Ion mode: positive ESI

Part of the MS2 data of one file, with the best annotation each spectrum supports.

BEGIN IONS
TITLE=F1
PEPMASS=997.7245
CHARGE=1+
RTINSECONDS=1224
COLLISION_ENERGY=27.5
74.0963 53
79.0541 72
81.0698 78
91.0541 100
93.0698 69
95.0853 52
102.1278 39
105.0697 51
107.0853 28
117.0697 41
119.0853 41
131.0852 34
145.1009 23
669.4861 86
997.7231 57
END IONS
Ion formula probably C65H98NaO6+.
Peaks:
79.0541 = C6H7+
81.0698 = C6H9+
91.0541 = C7H7+
93.0698 = C7H9+
95.0853 = C7H11+
105.0697 = C8H9+
107.0853 = C8H11+
117.0697 = C9H9+
119.0853 = C9H11+
131.0852 = C10H11+
145.1009 = C11H13+
997.7231 = C65H98NaO6+ (precursor)

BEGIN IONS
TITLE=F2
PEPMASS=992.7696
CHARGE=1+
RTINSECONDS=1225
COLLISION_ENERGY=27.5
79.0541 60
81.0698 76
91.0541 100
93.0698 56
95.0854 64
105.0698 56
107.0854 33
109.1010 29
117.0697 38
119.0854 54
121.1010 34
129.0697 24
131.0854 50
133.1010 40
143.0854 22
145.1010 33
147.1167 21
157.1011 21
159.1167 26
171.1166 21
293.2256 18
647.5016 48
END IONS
C65H102NO6+; most likely C65H98O6 as [M+NH4]+. No structure assigned. Confidence 0.99.
Peaks:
79.0541 = C6H7+
81.0698 = C6H9+
91.0541 = C7H7+
93.0698 = C7H9+
95.0854 = C7H11+
105.0698 = C8H9+
107.0854 = C8H11+
109.1010 = C8H13+
117.0697 = C9H9+
119.0854 = C9H11+
129.0697 = C10H9+
131.0854 = C10H11+
133.1010 = C10H13+
143.0854 = C11H11+
145.1010 = C11H13+
147.1167 = C11H15+
157.1011 = C12H13+
159.1167 = C12H15+
171.1166 = C13H15+
293.2256 = C22H29+
647.5016 = C43H67O4+

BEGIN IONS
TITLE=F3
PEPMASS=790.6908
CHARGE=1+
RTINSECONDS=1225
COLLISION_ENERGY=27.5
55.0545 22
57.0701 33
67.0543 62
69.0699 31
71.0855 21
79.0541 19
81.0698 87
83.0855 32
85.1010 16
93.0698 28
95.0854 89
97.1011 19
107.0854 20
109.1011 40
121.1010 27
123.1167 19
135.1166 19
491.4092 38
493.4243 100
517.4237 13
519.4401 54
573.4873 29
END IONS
Lipid: TG 46:3 (C49H88O6, [M+NH4]+).
Peaks:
55.0545 = C4H7+
57.0701 = C4H9+
67.0543 = C5H7+
69.0699 = C5H9+
71.0855 = C5H11+
79.0541 = C6H7+
81.0698 = C6H9+
83.0855 = C6H11+
85.1010 = C6H13+
93.0698 = C7H9+
95.0854 = C7H11+
97.1011 = C7H13+
107.0854 = C8H11+
109.1011 = C8H13+
135.1166 = C10H15+
491.4092 = C31H55O4+
493.4243 = C31H57O4+
517.4237 = C33H57O4+
519.4401 = C33H59O4+
573.4873 = C37H65O4+

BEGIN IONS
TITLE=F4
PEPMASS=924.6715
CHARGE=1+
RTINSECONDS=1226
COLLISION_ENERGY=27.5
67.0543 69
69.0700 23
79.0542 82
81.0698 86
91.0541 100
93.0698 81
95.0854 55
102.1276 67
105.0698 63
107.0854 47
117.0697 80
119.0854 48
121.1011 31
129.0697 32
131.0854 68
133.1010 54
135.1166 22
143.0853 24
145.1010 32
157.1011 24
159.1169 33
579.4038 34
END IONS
Precursor ion composition C59H90NO7+; no structure assigned.
Peaks:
67.0543 = C5H7+
69.0700 = C5H9+
79.0542 = C6H7+
81.0698 = C6H9+
91.0541 = C7H7+
93.0698 = C7H9+
95.0854 = C7H11+
102.1276 = C6H16N+
105.0698 = C8H9+
107.0854 = C8H11+
117.0697 = C9H9+
119.0854 = C9H11+
129.0697 = C10H9+
131.0854 = C10H11+
133.1010 = C10H13+
135.1166 = C10H15+
143.0853 = C11H11+
145.1010 = C11H13+
157.1011 = C12H13+
159.1169 = C12H15+
579.4038 = C37H55O5+

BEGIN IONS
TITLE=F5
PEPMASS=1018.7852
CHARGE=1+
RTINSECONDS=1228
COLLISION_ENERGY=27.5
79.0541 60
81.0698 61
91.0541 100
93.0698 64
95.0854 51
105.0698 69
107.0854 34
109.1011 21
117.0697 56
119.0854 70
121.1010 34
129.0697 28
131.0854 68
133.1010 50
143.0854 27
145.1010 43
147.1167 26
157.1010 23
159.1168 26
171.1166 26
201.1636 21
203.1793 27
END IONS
C67H104NO6+; most likely C67H100O6 as [M+NH4]+. No structure assigned. Confidence 0.98.
Peaks:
79.0541 = C6H7+
81.0698 = C6H9+
91.0541 = C7H7+
93.0698 = C7H9+
95.0854 = C7H11+
105.0698 = C8H9+
107.0854 = C8H11+
109.1011 = C8H13+
117.0697 = C9H9+
119.0854 = C9H11+
129.0697 = C10H9+
131.0854 = C10H11+
133.1010 = C10H13+
143.0854 = C11H11+
145.1010 = C11H13+
147.1167 = C11H15+
157.1010 = C12H13+
159.1168 = C12H15+
171.1166 = C13H15+
201.1636 = C15H21+
203.1793 = C15H23+

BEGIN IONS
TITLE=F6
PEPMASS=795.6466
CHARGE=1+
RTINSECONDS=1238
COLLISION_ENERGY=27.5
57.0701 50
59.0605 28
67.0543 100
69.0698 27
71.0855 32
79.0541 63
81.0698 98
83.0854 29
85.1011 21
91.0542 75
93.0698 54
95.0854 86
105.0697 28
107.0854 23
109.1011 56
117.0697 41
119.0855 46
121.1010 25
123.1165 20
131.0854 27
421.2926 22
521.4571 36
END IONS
Ion formula probably C49H88NaO6+.
Peaks:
57.0701 = C4H9+
67.0543 = C5H7+
69.0698 = C5H9+
71.0855 = C5H11+
79.0541 = C6H7+
81.0698 = C6H9+
83.0854 = C6H11+
85.1011 = C6H13+
91.0542 = C7H7+
93.0698 = C7H9+
95.0854 = C7H11+
105.0697 = C8H9+
107.0854 = C8H11+
109.1011 = C8H13+
117.0697 = C9H9+
119.0855 = C9H11+
131.0854 = C10H11+
421.2926 = C23H42NaO5+
521.4571 = C33H61O4+

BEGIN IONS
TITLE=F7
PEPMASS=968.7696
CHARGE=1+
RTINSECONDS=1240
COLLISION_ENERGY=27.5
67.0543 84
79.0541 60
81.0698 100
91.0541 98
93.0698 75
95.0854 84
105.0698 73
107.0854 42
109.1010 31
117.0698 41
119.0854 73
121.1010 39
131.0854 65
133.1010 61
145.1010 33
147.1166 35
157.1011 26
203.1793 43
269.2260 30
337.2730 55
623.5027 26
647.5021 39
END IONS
triacylglycerol; TG 60:12; C63H98O6; [M+NH4]+. Only the total of carbons and double bonds is known.
Peaks:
67.0543 = C5H7+
79.0541 = C6H7+
81.0698 = C6H9+
91.0541 = C7H7+
93.0698 = C7H9+
95.0854 = C7H11+
105.0698 = C8H9+
107.0854 = C8H11+
109.1010 = C8H13+
117.0698 = C9H9+
119.0854 = C9H11+
131.0854 = C10H11+
133.1010 = C10H13+
145.1010 = C11H13+
147.1166 = C11H15+
157.1011 = C12H13+
203.1793 = C15H23+
269.2260 = C20H29+
337.2730 = C21H37O3+
623.5027 = C41H67O4+
647.5021 = C43H67O4+

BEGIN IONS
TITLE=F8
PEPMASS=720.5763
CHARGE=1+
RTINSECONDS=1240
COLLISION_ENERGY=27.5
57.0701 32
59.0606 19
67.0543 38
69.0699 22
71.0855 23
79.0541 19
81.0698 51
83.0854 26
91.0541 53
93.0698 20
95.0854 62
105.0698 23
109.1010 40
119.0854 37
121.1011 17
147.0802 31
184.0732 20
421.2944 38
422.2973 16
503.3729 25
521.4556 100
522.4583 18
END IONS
Level 4: C43H77NO7 | [M+H]+.
Peaks:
57.0701 = C4H9+
67.0543 = C5H7+
69.0699 = C5H9+
71.0855 = C5H11+
79.0541 = C6H7+
81.0698 = C6H9+
83.0854 = C6H11+
91.0541 = C7H7+
93.0698 = C7H9+
95.0854 = C7H11+
105.0698 = C8H9+
109.1010 = C8H13+
119.0854 = C9H11+
147.0802 = C10H11O+
421.2944 = C25H41O5+
503.3729 = C31H51O5+
521.4556 = C33H61O4+

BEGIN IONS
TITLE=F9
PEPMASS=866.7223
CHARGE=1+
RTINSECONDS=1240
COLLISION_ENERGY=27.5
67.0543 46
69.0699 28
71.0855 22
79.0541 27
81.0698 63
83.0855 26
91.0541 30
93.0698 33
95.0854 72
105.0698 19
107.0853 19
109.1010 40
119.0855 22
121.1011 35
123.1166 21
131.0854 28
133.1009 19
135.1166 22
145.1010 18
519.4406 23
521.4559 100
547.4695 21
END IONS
Ion formula probably C55H96NO6+.
Peaks:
67.0543 = C5H7+
69.0699 = C5H9+
71.0855 = C5H11+
79.0541 = C6H7+
81.0698 = C6H9+
83.0855 = C6H11+
91.0541 = C7H7+
93.0698 = C7H9+
95.0854 = C7H11+
105.0698 = C8H9+
107.0853 = C8H11+
109.1010 = C8H13+
119.0855 = C9H11+
131.0854 = C10H11+
133.1009 = C10H13+
135.1166 = C10H15+
145.1010 = C11H13+
519.4406 = C33H59O4+
521.4559 = C33H61O4+

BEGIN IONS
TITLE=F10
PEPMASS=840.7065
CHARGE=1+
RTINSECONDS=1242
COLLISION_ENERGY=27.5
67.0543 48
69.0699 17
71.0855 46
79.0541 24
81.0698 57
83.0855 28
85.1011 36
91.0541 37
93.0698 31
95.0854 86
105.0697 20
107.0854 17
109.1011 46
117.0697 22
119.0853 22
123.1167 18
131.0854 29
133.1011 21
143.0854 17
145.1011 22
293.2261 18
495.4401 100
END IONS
C53H94NO6+; most likely C53H90O6 as [M+NH4]+. No structure assigned. Confidence 0.99.
Peaks:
67.0543 = C5H7+
69.0699 = C5H9+
71.0855 = C5H11+
79.0541 = C6H7+
81.0698 = C6H9+
83.0855 = C6H11+
85.1011 = C6H13+
91.0541 = C7H7+
93.0698 = C7H9+
95.0854 = C7H11+
105.0697 = C8H9+
107.0854 = C8H11+
109.1011 = C8H13+
117.0697 = C9H9+
119.0853 = C9H11+
131.0854 = C10H11+
133.1011 = C10H13+
143.0854 = C11H11+
145.1011 = C11H13+
293.2261 = C22H29+
495.4401 = C31H59O4+

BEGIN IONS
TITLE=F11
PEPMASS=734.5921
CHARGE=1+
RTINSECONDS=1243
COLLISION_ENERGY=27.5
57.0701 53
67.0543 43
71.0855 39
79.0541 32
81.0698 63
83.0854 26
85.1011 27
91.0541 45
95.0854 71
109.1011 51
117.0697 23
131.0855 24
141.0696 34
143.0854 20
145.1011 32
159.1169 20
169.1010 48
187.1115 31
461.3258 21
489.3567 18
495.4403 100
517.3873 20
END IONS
Formula only (level 4): ion C44H80NO7+; adduct uncertain.
Peaks:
57.0701 = C4H9+
67.0543 = C5H7+
71.0855 = C5H11+
79.0541 = C6H7+
81.0698 = C6H9+
83.0854 = C6H11+
85.1011 = C6H13+
91.0541 = C7H7+
95.0854 = C7H11+
109.1011 = C8H13+
117.0697 = C9H9+
131.0855 = C10H11+
141.0696 = C11H9+
143.0854 = C11H11+
145.1011 = C11H13+
159.1169 = C12H15+
169.1010 = C13H13+
187.1115 = C13H15O+
461.3258 = C28H45O5+
489.3567 = C30H49O5+
495.4403 = C31H59O4+
517.3873 = C32H53O5+

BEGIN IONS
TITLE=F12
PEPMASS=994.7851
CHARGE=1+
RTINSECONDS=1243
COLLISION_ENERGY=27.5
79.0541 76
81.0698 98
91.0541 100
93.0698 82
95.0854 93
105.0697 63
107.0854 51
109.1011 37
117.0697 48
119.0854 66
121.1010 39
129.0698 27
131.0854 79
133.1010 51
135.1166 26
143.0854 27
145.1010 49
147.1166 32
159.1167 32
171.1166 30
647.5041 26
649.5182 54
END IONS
Ion formula probably C65H104NO6+.
Peaks:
79.0541 = C6H7+
81.0698 = C6H9+
91.0541 = C7H7+
93.0698 = C7H9+
95.0854 = C7H11+
105.0697 = C8H9+
107.0854 = C8H11+
109.1011 = C8H13+
117.0697 = C9H9+
119.0854 = C9H11+
129.0698 = C10H9+
131.0854 = C10H11+
133.1010 = C10H13+
135.1166 = C10H15+
143.0854 = C11H11+
145.1010 = C11H13+
147.1166 = C11H15+
159.1167 = C12H15+
171.1166 = C13H15+
647.5041 = C43H67O4+
649.5182 = C43H69O4+

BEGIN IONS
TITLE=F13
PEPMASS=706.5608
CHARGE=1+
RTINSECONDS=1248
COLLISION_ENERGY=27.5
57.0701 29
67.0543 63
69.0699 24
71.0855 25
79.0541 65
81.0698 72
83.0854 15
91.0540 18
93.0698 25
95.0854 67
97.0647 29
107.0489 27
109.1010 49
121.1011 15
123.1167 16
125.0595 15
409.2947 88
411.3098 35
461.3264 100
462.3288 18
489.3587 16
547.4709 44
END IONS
Formula only (level 4): C42H75NO7, [M+H]+.
Peaks:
57.0701 = C4H9+
67.0543 = C5H7+
69.0699 = C5H9+
71.0855 = C5H11+
79.0541 = C6H7+
81.0698 = C6H9+
83.0854 = C6H11+
91.0540 = C7H7+
93.0698 = C7H9+
95.0854 = C7H11+
97.0647 = C6H9O+
107.0489 = C7H7O+
109.1010 = C8H13+
125.0595 = C7H9O2+
409.2947 = C24H41O5+
411.3098 = C24H43O5+
461.3264 = C28H45O5+
547.4709 = C35H63O4+

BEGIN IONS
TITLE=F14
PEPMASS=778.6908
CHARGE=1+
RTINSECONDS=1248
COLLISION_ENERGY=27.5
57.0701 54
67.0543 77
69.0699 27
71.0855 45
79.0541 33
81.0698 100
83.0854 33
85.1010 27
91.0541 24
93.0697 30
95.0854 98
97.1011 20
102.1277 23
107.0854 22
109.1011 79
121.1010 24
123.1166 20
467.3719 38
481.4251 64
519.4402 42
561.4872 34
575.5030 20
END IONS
Composition C48H92NO6+; not identified further. Class: Glycerolipids. Confidence 1.00.
Peaks:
57.0701 = C4H9+
67.0543 = C5H7+
69.0699 = C5H9+
71.0855 = C5H11+
79.0541 = C6H7+
81.0698 = C6H9+
83.0854 = C6H11+
85.1010 = C6H13+
91.0541 = C7H7+
93.0697 = C7H9+
95.0854 = C7H11+
97.1011 = C7H13+
107.0854 = C8H11+
109.1011 = C8H13+
467.3719 = C28H51O5+
481.4251 = C30H57O4+
519.4402 = C33H59O4+
561.4872 = C36H65O4+
575.5030 = C37H67O4+

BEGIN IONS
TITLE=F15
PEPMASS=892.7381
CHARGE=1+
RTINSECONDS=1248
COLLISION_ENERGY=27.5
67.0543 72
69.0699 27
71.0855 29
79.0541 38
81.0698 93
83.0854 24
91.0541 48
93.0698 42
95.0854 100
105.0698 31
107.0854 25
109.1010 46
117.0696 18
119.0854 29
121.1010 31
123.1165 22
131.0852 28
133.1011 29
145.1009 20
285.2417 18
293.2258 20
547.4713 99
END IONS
C57H98NO6+; most likely C57H94O6 as [M+NH4]+. No structure assigned. Confidence 0.99.
Peaks:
67.0543 = C5H7+
69.0699 = C5H9+
71.0855 = C5H11+
79.0541 = C6H7+
81.0698 = C6H9+
83.0854 = C6H11+
91.0541 = C7H7+
93.0698 = C7H9+
95.0854 = C7H11+
105.0698 = C8H9+
107.0854 = C8H11+
109.1010 = C8H13+
117.0696 = C9H9+
119.0854 = C9H11+
131.0852 = C10H11+
133.1011 = C10H13+
145.1009 = C11H13+
285.2417 = C17H33O3+
293.2258 = C22H29+
547.4713 = C35H63O4+

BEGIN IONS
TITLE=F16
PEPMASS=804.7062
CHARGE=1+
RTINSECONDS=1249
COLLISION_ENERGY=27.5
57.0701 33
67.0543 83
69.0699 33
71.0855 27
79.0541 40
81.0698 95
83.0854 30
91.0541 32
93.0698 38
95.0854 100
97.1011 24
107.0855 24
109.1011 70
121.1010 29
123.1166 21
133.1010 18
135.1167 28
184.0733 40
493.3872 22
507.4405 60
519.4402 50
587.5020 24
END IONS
Formula only (level 4): ion C50H94NO6+; adduct uncertain.
Peaks:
57.0701 = C4H9+
67.0543 = C5H7+
69.0699 = C5H9+
71.0855 = C5H11+
79.0541 = C6H7+
81.0698 = C6H9+
83.0854 = C6H11+
91.0541 = C7H7+
93.0698 = C7H9+
95.0854 = C7H11+
97.1011 = C7H13+
107.0855 = C8H11+
109.1011 = C8H13+
133.1010 = C10H13+
135.1167 = C10H15+
493.3872 = C30H53O5+
507.4405 = C32H59O4+
519.4402 = C33H59O4+
587.5020 = C38H67O4+

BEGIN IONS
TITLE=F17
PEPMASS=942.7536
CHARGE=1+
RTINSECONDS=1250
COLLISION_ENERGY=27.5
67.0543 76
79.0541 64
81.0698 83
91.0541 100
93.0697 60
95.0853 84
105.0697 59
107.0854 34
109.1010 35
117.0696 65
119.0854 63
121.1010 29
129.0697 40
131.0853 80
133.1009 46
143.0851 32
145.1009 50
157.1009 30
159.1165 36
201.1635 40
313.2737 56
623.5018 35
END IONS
C61H100NO6+; most likely C61H96O6 as [M+NH4]+. No structure assigned. Confidence 0.98.
Peaks:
67.0543 = C5H7+
79.0541 = C6H7+
81.0698 = C6H9+
91.0541 = C7H7+
93.0697 = C7H9+
95.0853 = C7H11+
105.0697 = C8H9+
107.0854 = C8H11+
109.1010 = C8H13+
117.0696 = C9H9+
119.0854 = C9H11+
129.0697 = C10H9+
131.0853 = C10H11+
133.1009 = C10H13+
143.0851 = C11H11+
145.1009 = C11H13+
157.1009 = C12H13+
159.1165 = C12H15+
201.1635 = C15H21+
313.2737 = C19H37O3+
623.5018 = C41H67O4+

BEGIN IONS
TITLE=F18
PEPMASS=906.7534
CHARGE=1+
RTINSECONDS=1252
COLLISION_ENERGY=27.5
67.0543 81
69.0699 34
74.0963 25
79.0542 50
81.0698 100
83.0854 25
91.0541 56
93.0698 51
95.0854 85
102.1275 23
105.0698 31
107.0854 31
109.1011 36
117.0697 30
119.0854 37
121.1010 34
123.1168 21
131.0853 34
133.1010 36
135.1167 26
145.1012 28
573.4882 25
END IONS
Composition C58H100NO6+; not identified further. Confidence 0.99.
Peaks:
67.0543 = C5H7+
69.0699 = C5H9+
79.0542 = C6H7+
81.0698 = C6H9+
83.0854 = C6H11+
91.0541 = C7H7+
93.0698 = C7H9+
95.0854 = C7H11+
105.0698 = C8H9+
107.0854 = C8H11+
109.1011 = C8H13+
117.0697 = C9H9+
119.0854 = C9H11+
131.0853 = C10H11+
133.1010 = C10H13+
135.1167 = C10H15+
145.1012 = C11H13+
573.4882 = C37H65O4+

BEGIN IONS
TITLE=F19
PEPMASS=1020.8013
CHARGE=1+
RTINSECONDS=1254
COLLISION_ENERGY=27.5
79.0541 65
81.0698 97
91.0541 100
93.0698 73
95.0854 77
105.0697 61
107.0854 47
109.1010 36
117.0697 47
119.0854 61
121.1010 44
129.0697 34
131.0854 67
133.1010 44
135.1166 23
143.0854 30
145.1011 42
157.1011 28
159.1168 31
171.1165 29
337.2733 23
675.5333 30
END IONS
C67H106NO6+; most likely C67H102O6 as [M+NH4]+. No structure assigned. Class: Glycerolipids. Confidence 0.93.
Peaks:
79.0541 = C6H7+
81.0698 = C6H9+
91.0541 = C7H7+
93.0698 = C7H9+
95.0854 = C7H11+
105.0697 = C8H9+
107.0854 = C8H11+
109.1010 = C8H13+
117.0697 = C9H9+
119.0854 = C9H11+
129.0697 = C10H9+
131.0854 = C10H11+
133.1010 = C10H13+
135.1166 = C10H15+
143.0854 = C11H11+
145.1011 = C11H13+
157.1011 = C12H13+
159.1168 = C12H15+
171.1165 = C13H15+
337.2733 = C21H37O3+
675.5333 = C45H71O4+

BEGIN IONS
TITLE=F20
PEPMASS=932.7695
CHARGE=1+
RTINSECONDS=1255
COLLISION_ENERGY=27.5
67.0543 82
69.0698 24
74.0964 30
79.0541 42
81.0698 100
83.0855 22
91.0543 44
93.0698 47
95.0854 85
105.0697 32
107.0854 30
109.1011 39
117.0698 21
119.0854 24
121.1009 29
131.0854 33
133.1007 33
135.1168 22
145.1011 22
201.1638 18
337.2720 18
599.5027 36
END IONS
Composition C60H102NO6+; not identified further. Class: Glycerolipids. Confidence 0.99.
Peaks:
67.0543 = C5H7+
69.0698 = C5H9+
79.0541 = C6H7+
81.0698 = C6H9+
83.0855 = C6H11+
91.0543 = C7H7+
93.0698 = C7H9+
95.0854 = C7H11+
105.0697 = C8H9+
107.0854 = C8H11+
109.1011 = C8H13+
117.0698 = C9H9+
119.0854 = C9H11+
131.0854 = C10H11+
133.1007 = C10H13+
135.1168 = C10H15+
145.1011 = C11H13+
201.1638 = C15H21+
599.5027 = C39H67O4+

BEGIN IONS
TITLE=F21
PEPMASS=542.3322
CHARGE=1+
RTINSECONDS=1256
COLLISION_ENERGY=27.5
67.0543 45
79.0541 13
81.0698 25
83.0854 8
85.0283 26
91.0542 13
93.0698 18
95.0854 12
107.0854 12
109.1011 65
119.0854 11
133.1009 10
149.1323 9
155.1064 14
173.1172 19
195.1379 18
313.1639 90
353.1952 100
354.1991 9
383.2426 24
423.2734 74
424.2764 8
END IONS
C28H48NO9+; most likely C28H44O9 as [M+NH4]+. No structure assigned. Confidence 0.99.
Peaks:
67.0543 = C5H7+
79.0541 = C6H7+
81.0698 = C6H9+
83.0854 = C6H11+
85.0283 = C4H5O2+
91.0542 = C7H7+
93.0698 = C7H9+
95.0854 = C7H11+
107.0854 = C8H11+
109.1011 = C8H13+
119.0854 = C9H11+
133.1009 = C10H13+
149.1323 = C11H17+
155.1064 = C9H15O2+
173.1172 = C9H17O3+
195.1379 = C12H19O2+
313.1639 = C16H25O6+
353.1952 = C19H29O6+
383.2426 = C21H35O6+
423.2734 = C24H39O6+

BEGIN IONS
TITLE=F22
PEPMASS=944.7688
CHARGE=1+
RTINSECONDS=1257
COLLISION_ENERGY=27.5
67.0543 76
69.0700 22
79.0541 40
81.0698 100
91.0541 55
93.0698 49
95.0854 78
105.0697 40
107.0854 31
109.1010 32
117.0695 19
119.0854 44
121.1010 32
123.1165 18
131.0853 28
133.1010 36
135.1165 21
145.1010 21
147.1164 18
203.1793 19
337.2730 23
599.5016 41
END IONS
Level 3: TG 58:10 | C61H98O6 | [M+NH4]+.
Peaks:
67.0543 = C5H7+
69.0700 = C5H9+
79.0541 = C6H7+
81.0698 = C6H9+
91.0541 = C7H7+
93.0698 = C7H9+
95.0854 = C7H11+
105.0697 = C8H9+
107.0854 = C8H11+
109.1010 = C8H13+
117.0695 = C9H9+
119.0854 = C9H11+
131.0853 = C10H11+
133.1010 = C10H13+
135.1165 = C10H15+
145.1010 = C11H13+
147.1164 = C11H15+
203.1793 = C15H23+
337.2730 = C21H37O3+
599.5016 = C39H67O4+

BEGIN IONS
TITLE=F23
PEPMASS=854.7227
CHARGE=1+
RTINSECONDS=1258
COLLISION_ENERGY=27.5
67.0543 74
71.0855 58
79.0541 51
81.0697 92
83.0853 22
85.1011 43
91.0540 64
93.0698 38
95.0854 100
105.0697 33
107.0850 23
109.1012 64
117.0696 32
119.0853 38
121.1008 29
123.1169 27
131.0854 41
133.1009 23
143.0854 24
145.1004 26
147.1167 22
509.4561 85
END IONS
Composition C54H96NO6+; not identified further. Confidence 0.99.
Peaks:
67.0543 = C5H7+
71.0855 = C5H11+
79.0541 = C6H7+
81.0697 = C6H9+
83.0853 = C6H11+
85.1011 = C6H13+
91.0540 = C7H7+
93.0698 = C7H9+
95.0854 = C7H11+
105.0697 = C8H9+
107.0850 = C8H11+
109.1012 = C8H13+
117.0696 = C9H9+
119.0853 = C9H11+
131.0854 = C10H11+
133.1009 = C10H13+
143.0854 = C11H11+
145.1004 = C11H13+
147.1167 = C11H15+
509.4561 = C32H61O4+

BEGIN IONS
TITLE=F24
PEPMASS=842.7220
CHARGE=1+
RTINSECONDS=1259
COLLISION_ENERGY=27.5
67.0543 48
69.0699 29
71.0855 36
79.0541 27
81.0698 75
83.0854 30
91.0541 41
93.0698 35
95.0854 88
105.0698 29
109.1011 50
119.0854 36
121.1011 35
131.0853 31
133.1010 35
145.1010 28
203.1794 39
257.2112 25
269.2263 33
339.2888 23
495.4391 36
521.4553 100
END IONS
[M+NH4]+ of TG 50:5, C53H92O6 (rule-based lipid annotation). Sum composition; the individual chains are not resolved.
Peaks:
67.0543 = C5H7+
69.0699 = C5H9+
71.0855 = C5H11+
79.0541 = C6H7+
81.0698 = C6H9+
83.0854 = C6H11+
91.0541 = C7H7+
93.0698 = C7H9+
95.0854 = C7H11+
105.0698 = C8H9+
109.1011 = C8H13+
119.0854 = C9H11+
131.0853 = C10H11+
133.1010 = C10H13+
145.1010 = C11H13+
203.1794 = C15H23+
257.2112 = C15H29O3+
269.2263 = C20H29+
339.2888 = C21H39O3+
495.4391 = C31H59O4+
521.4553 = C33H61O4+

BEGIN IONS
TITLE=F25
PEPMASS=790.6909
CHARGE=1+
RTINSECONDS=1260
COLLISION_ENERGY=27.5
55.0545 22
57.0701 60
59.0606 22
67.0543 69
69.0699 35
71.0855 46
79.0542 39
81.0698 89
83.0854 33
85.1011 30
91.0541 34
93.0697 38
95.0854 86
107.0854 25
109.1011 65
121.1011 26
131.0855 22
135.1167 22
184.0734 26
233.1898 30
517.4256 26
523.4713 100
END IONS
Composition C49H92NO6+; not identified further. Class: Glycerolipids. Confidence 1.00.
Peaks:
55.0545 = C4H7+
57.0701 = C4H9+
67.0543 = C5H7+
69.0699 = C5H9+
71.0855 = C5H11+
79.0542 = C6H7+
81.0698 = C6H9+
83.0854 = C6H11+
85.1011 = C6H13+
91.0541 = C7H7+
93.0697 = C7H9+
95.0854 = C7H11+
107.0854 = C8H11+
109.1011 = C8H13+
131.0855 = C10H11+
135.1167 = C10H15+
233.1898 = C16H25O+
517.4256 = C33H57O4+
523.4713 = C33H63O4+
